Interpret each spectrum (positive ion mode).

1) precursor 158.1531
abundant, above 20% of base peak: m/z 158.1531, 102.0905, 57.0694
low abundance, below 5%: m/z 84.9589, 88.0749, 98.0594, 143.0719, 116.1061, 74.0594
Fragments: 102.0905 C5H12NO+, 88.0749 C4H10NO+, 57.0694 C4H9+. Likely formula C9H19NO ([M+H]+, ion C9H20NO+). Estimated probability 0.95. RT 12.6 min.

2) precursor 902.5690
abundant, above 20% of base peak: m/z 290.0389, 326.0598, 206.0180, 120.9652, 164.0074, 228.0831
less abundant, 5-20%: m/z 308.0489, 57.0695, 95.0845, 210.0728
Likely formula C45H86NO13P ([M+Na]+, ion C45H86NNaO13P+). Likely class: Glycerophospholipids. Another ion of the same compound would help confirm this. Estimated probability 0.92. RT 13.6 min.

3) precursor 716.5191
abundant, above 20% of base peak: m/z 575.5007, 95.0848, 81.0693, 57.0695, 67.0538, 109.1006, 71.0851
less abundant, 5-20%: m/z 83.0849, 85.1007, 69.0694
Main product ions: 575.5007 C37H67O4+, 109.1006 C8H13+, 95.0848 C7H11+, 81.0693 C6H9+, 67.0538 C5H7+, 57.0695 C4H9+. The ion is C39H75NO8P+. Likely class: Glycerophospholipids. Estimated probability 1.00. RT 13.1 min.

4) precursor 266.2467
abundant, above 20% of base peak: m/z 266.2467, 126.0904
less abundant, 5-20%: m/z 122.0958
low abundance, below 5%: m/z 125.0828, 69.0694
Assigned ions: 126.0904 C7H12NO+, 122.0958 C8H12N+, 69.0694 C5H9+. The ion is C17H32NO+. Estimated probability 0.98. RT 13.0 min.

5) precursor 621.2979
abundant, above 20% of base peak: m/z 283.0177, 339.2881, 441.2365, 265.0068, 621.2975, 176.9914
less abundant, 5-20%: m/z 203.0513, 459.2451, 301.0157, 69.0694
Fragments: 339.2881 C21H39O3+, 283.0177 C6H13NaO9P+. Likely formula C27H51O12P ([M+Na]+, ion C27H51NaO12P+). Estimated probability 0.99. RT 13.0 min.

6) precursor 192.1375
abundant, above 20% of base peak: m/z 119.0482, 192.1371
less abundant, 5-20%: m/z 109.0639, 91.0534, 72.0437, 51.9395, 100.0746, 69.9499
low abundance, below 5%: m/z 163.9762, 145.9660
Fragment formulas: 119.0482 C8H7O+, 109.0639 C7H9O+, 91.0534 C7H7+. The ion is C12H18NO+. Estimated probability 1.00. RT 12.5 min.

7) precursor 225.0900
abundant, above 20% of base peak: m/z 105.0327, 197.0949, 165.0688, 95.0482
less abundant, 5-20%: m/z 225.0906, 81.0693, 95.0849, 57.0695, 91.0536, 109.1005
The ion is C15H13O2+. Estimated probability 1.00. RT 12.7 min.

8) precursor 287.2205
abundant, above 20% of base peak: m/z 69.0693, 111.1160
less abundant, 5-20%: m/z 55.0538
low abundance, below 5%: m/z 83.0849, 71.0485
Fragment formulas: 111.1160 C8H15+, 69.0693 C5H9+, 55.0538 C4H7+. Putatively 2,2,4-Trimethyl-1,3-pentadienol diisobutyrate (C16H30O4, [M+H]+): CC(C)C(=O)OCC(C)(C)C(OC(=O)C(C)C)C(C)C. (Organic acids and derivatives > Carboxylic acids and derivatives). RT 13.1 min.

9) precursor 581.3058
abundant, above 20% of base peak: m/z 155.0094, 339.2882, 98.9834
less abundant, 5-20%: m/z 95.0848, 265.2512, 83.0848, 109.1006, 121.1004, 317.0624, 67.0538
Fragments: 339.2882 C21H39O3+, 155.0094 C3H8O5P+, 98.9834 H4O4P+, 95.0848 C7H11+. Likely formula C27H51O12P ([M+H-H2O]+, ion C27H50O11P+). Likely class: Glycerophospholipids. Estimated probability 0.98. RT 13.0 min.

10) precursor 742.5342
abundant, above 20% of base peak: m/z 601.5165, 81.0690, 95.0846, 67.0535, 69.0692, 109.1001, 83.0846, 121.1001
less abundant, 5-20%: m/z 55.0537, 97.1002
[M+H]+ of PE 36:3, C41H76NO8P (rule-based lipid annotation). RT 13.5 min.

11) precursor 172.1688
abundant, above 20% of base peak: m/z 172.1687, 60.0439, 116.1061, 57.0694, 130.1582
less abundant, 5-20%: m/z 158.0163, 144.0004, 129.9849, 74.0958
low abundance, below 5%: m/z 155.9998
Fragments: 116.1061 C6H14NO+, 60.0439 C2H6NO+. Likely formula C10H21NO ([M+H]+, ion C10H22NO+). Likely class: Carboxylic acids and derivatives. Estimated probability 0.99. RT 12.6 min.
Structure candidates for C10H21NO [M+H]+, most likely first: 0.27 N,N-Dibutylacetamide, CCCCN(CCCC)C(C)=O | 0.03 CCC(C)CCCCNC(C)=O (in silico) | 0.70 other

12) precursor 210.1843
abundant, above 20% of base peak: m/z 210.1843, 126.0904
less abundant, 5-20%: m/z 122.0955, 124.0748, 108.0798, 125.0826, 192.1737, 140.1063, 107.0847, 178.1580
Main product ions: 192.1737 C13H22N+, 140.1063 C8H14NO+, 126.0904 C7H12NO+, 124.0748 C7H10NO+, 122.0955 C8H12N+, 108.0798 C7H10N+. The ion is C13H24NO+. Estimated probability 0.99. RT 12.6 min.

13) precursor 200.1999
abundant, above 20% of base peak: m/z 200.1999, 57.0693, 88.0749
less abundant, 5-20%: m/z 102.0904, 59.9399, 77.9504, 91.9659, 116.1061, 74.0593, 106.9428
Fragment formulas: 102.0904 C5H12NO+, 88.0749 C4H10NO+, 57.0693 C4H9+. Likely formula C12H25NO ([M+H]+, ion C12H26NO+). Estimated probability 0.92. RT 12.9 min.
Structure candidates for C12H25NO [M+H]+, most likely first: 0.36 Dodecanamide, CCCCCCCCCCCC(N)=O | 0.64 other

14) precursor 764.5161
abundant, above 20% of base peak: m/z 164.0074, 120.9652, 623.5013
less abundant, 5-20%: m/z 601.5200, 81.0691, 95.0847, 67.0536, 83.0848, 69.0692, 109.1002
Main product ions: 164.0074 C2H8NNaO4P+, 81.0691 C6H9+. Lipid PE 36:3 (C41H76NO8P, [M+Na]+); chains and positions are not fixed. Estimated probability 0.94. RT 13.5 min.

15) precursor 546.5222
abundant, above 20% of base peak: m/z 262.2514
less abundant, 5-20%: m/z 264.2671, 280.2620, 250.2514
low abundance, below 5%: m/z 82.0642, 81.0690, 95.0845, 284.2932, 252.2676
Main product ions: 280.2620 C18H34NO+, 264.2671 C18H34N+, 262.2514 C18H32N+, 250.2514 C17H32N+. Likely formula C36H69NO3 ([M+H-H2O]+, ion C36H68NO2+). Estimated probability 0.96. RT 13.5 min.

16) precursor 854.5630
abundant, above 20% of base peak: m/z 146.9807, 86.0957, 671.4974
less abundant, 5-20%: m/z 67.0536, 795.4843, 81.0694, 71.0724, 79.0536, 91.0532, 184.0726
Assigned ions: 795.4843 C45H73NaO8P+, 146.9807 C2H5NaO4P+, 86.0957 C5H12N+, 81.0694 C6H9+, 79.0536 C6H7+, 67.0536 C5H7+. Likely formula C48H82NO8P ([M+Na]+, ion C48H82NNaO8P+). Likely class: Glycerophospholipids. Estimated probability 0.91. RT 12.7 min.

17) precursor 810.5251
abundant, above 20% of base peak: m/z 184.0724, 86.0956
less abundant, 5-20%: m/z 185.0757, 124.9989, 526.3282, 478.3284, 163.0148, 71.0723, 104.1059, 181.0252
Assigned ions: 184.0724 C5H15NO4P+, 181.0252 C5H10O5P+, 163.0148 C5H8O4P+, 124.9989 C2H6O4P+, 104.1059 C5H14NO+, 86.0956 C5H12N+. The ion is C44H77NO10P+. Likely class: Glycerophospholipids. Estimated probability 0.99. RT 12.6 min.
Structure candidates, most likely first: 0.09 CCCCCC=CCC1C=CC(=O)C1=CC1OC1CCCC(=O)OC(COC(=O)CCCCCCCCCCCCCCC)COP(=O)(O)OCC[N+](C)(C)C as [M]+ | 0.05 CCC=CCC=CC=CC(O)CCCCCCCC(=O)OCC(COP(=O)(O)OCC[N+](C)(C)C)OC(=O)CCCCCCCCc1oc(CCC)c(C)c1C as [M+H]+ | 0.04 CCC=CCC=CC=CC(O)CCCCCCCC(=O)OC(COC(=O)CCCCCCCCc1oc(CCC)c(C)c1C)COP(=O)(O)OCC[N+](C)(C)C as [M+H]+ | 0.03 CCC=CCC(O)C=CC=CCCCCCCCC(=O)OCC(COP(=O)(O)OCC[N+](C)(C)C)OC(=O)CCCCCCCCc1oc(CCC)c(C)c1C as [M+H]+ | 0.79 other

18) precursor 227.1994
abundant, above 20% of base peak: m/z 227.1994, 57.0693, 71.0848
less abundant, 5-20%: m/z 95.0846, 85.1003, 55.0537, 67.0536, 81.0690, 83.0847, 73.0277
Fragments: 71.0848 C5H11+, 57.0693 C4H9+. The ion is C14H27O2+. Likely class: Fatty Acyls. Estimated probability 1.00. RT 13.1 min.
Structure candidates for C14H28O3 [M+H-H2O]+, most likely first: 0.30 2-hydroxyethyl dodecanoate, CCCCCCCCCCCC(=O)OCCO | 0.70 other

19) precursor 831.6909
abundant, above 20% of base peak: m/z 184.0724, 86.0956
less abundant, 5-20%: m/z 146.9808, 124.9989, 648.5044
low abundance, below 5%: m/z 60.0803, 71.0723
The ion is C47H96N2O7P+. Another ion of the same compound would help confirm this. Estimated probability 0.93. RT 12.9 min.

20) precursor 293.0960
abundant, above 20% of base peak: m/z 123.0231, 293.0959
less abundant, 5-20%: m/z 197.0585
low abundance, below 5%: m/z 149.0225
Main product ions: 197.0585 C13H9O2+, 123.0231 C7H4FO+. Likely formula C19H13FO2 ([M+H]+, ion C19H14FO2+). Likely class: Benzene and substituted derivatives. Estimated probability 0.96. RT 12.9 min.
Structure candidates for C19H13FO2 [M+H]+, most likely first: 0.13 (2-fluorophenyl)-(4-phenoxyphenyl)methanone, O=C(c1ccc(Oc2ccccc2)cc1)c1ccccc1F | 0.05 (4-fluorophenyl)-(4-phenoxyphenyl)methanone, O=C(c1ccc(F)cc1)c1ccc(Oc2ccccc2)cc1 | 0.82 other

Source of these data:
Mass spectrometer: Orbitrap Fusion Lumos
Method: C18 HSS T3, positive mode
Run type: blank
Study: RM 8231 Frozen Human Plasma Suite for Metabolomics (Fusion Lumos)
